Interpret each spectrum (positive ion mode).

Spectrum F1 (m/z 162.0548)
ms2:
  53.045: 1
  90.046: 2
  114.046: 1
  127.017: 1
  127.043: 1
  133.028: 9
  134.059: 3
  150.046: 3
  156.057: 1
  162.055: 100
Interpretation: Ion formula C9H8NO2+; adduct and structure open. Estimated probability 0.98. Observed at 126 s.
Fragment ions: 90.046 C7H6+• | 133.028 C8H5O2+ loss of CH3N | 134.059 C8H8NO+ loss of CO | 162.055 precursor
Structure candidates, most likely first: 2-(methylcarbamoyl)benzoic acid, CNC(=O)c1ccccc1C(=O)O as [M+H-H2O]+ 7% | N-Methylphthalimide, CN1C(=O)c2ccccc2C1=O as [M+H]+ 5% | Hippuric acid, O=C(O)CNC(=O)c1ccccc1 as [M+H-H2O]+ 4% | not listed 84%

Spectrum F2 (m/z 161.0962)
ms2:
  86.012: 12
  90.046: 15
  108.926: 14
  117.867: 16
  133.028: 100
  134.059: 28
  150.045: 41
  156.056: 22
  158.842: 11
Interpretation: Not annotated. Observed at 135 s.

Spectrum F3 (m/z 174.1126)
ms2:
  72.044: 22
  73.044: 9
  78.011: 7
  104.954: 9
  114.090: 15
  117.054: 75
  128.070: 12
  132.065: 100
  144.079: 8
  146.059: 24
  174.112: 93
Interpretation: Ion formula C8H16NO3+; adduct and structure open. Estimated probability 0.98. Observed at 147 s.
Fragment ions: 72.044 C3H6NO+ loss of C5H10O2 | 114.090 C6H12NO+ loss of C2H4O2 | 117.054 C5H9O3+ loss of C3H7N | 128.070 C6H10NO2+ loss of C2H6O | 132.065 C5H10NO3+ loss of C3H6 | 174.112 precursor
Structure candidates for C8H15NO3 [M+H]+, most likely first: methyl 2-propan-2-yl-1,2-oxazolidine-5-carboxylate, COC(=O)C1CCN(C(C)C)O1 16% | not listed 84%

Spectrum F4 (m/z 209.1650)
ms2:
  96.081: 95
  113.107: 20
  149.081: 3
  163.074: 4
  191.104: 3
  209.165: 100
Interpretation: Ion formula C12H21N2O+; adduct and structure open. Estimated probability 0.99. Observed at 153 s.
Fragment ions: 96.081 C6H10N+ loss of C6H11NO | 113.107 C6H13N2+ loss of C6H8O | 209.165 precursor
Structure candidates for C12H20N2O [M+H]+, most likely first: 1-(3,4,5,6-tetrahydro-2H-azepin-7-yl)azepan-2-one, O=C1CCCCCN1C1=NCCCCC1 12% | not listed 88%

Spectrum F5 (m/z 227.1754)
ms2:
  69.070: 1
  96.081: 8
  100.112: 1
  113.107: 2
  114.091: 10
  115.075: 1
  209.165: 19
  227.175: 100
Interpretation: Ion formula C12H23N2O2+; adduct and structure open. Estimated probability 0.99. Observed at 157 s.
Fragment ions: 96.081 C6H10N+ loss of C6H13NO2 | 100.112 C6H14N+ loss of C6H9NO2 | 113.107 C6H13N2+ loss of C6H10O2 | 114.091 C6H12NO+ loss of C6H11NO | 115.075 C6H11O2+ loss of C6H12N2 | 209.165 C12H21N2O+ loss of H2O | 227.175 precursor

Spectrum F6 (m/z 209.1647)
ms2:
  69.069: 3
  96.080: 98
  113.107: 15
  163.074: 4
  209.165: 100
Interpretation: Ion formula C12H21N2O+; adduct and structure open. Estimated probability 0.99. Observed at 163 s.
Fragment ions: 96.080 C6H10N+ loss of C6H11NO | 113.107 C6H13N2+ loss of C6H8O | 209.165 precursor
Structure candidates for C12H20N2O [M+H]+, most likely first: 1-(3,4,5,6-tetrahydro-2H-azepin-7-yl)azepan-2-one, O=C1CCCCCN1C1=NCCCCC1 12% | not listed 88%

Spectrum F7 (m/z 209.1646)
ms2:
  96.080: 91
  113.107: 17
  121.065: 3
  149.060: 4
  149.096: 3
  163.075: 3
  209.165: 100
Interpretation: Ion formula C12H21N2O+; adduct and structure open. Estimated probability 0.99. Observed at 164 s.
Fragment ions: 96.080 C6H10N+ loss of C6H11NO | 113.107 C6H13N2+ loss of C6H8O | 209.165 precursor
Structure candidates for C12H20N2O [M+H]+, most likely first: 1-(3,4,5,6-tetrahydro-2H-azepin-7-yl)azepan-2-one, O=C1CCCCCN1C1=NCCCCC1 12% | not listed 88%

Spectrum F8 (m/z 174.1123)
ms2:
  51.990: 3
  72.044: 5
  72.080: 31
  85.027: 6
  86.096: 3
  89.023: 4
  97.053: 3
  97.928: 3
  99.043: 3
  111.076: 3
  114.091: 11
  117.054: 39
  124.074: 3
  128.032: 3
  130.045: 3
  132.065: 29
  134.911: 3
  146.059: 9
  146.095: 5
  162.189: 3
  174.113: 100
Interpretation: Ion formula C8H16NO3+; adduct and structure open. Estimated probability 0.98. Observed at 165 s.
Fragment ions: 72.044 C3H6NO+ loss of C5H10O2 | 72.080 C4H10N+ loss of C4H6O3 | 85.027 C4H5O2+ loss of C4H11NO | 86.096 C5H12N+ loss of C3H4O3 | 89.023 C3H5O3+ loss of C5H11N | 99.043 C5H7O2+ loss of C3H9NO | 114.091 C6H12NO+ loss of C2H4O2 | 117.054 C5H9O3+ loss of C3H7N | 124.074 C7H10NO+ loss of CH6O2 | 132.065 C5H10NO3+ loss of C3H6 | 174.113 precursor
Structure candidates for C8H15NO3 [M+H]+, most likely first: methyl 2-propan-2-yl-1,2-oxazolidine-5-carboxylate, COC(=O)C1CCN(C(C)C)O1 16% | not listed 84%

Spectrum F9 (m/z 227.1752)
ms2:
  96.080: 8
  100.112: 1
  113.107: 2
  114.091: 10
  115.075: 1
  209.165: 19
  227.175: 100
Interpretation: Ion formula C12H23N2O2+; adduct and structure open. Estimated probability 0.99. Observed at 166 s.
Fragment ions: 96.080 C6H10N+ loss of C6H13NO2 | 100.112 C6H14N+ loss of C6H9NO2 | 113.107 C6H13N2+ loss of C6H10O2 | 114.091 C6H12NO+ loss of C6H11NO | 115.075 C6H11O2+ loss of C6H12N2 | 209.165 C12H21N2O+ loss of H2O | 227.175 precursor

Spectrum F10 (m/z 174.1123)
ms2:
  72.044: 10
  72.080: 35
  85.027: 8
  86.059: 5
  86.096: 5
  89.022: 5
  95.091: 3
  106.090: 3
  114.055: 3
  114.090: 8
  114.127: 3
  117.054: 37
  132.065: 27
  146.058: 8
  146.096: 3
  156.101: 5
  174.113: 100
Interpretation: Ion formula C8H16NO3+; adduct and structure open. Estimated probability 0.98. Observed at 168 s.
Fragment ions: 72.044 C3H6NO+ loss of C5H10O2 | 72.080 C4H10N+ loss of C4H6O3 | 85.027 C4H5O2+ loss of C4H11NO | 86.096 C5H12N+ loss of C3H4O3 | 89.022 C3H5O3+ loss of C5H11N | 114.055 C5H8NO2+ loss of C3H8O | 114.090 C6H12NO+ loss of C2H4O2 | 117.054 C5H9O3+ loss of C3H7N | 132.065 C5H10NO3+ loss of C3H6 | 174.113 precursor
Structure candidates for C8H15NO3 [M+H]+, most likely first: methyl 2-propan-2-yl-1,2-oxazolidine-5-carboxylate, COC(=O)C1CCN(C(C)C)O1 16% | not listed 84%

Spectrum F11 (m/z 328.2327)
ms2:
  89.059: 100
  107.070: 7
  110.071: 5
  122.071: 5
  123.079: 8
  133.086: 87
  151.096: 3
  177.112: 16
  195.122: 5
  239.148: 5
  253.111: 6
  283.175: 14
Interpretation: Likely formula C14H30O7 ([M+NH4]+, ion C14H34NO7+). Likely class: Organooxygen compounds. Estimated probability 0.93. Observed at 191 s.
Fragment ions: 89.059 C4H9O2+ | 107.070 C4H11O3+ | 123.079 C8H11O+ | 133.086 C6H13O3+ loss of C8H21NO4 | 177.112 C8H17O4+ loss of C6H17NO3 | 195.122 C8H19O5+ loss of C6H15NO2 | 239.148 C10H23O6+ loss of C4H11NO | 283.175 C12H27O7+ loss of C2H7N
Structure candidates for C14H30O7 [M+NH4]+, most likely first: CCOCCOCCOCCOCCOCCOCCO 48% | CCC(O)COCCOCCOCCOCCOCCO 3% | not listed 49%

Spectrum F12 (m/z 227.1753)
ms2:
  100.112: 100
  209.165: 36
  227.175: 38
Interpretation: Ion formula C12H23N2O2+; adduct and structure open. Estimated probability 1.00. Observed at 195 s.
Fragment ions: 100.112 C6H14N+ loss of C6H9NO2 | 209.165 C12H21N2O+ loss of H2O | 227.175 precursor

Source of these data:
Source given for the study: environmental samples
MS platform: Q Exactive
Preparation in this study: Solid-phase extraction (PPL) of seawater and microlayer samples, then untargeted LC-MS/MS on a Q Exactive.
Sample: extract: solid-phase extraction (PPL); material: sea surface microlayer; setting: seaspray mesocosm
Data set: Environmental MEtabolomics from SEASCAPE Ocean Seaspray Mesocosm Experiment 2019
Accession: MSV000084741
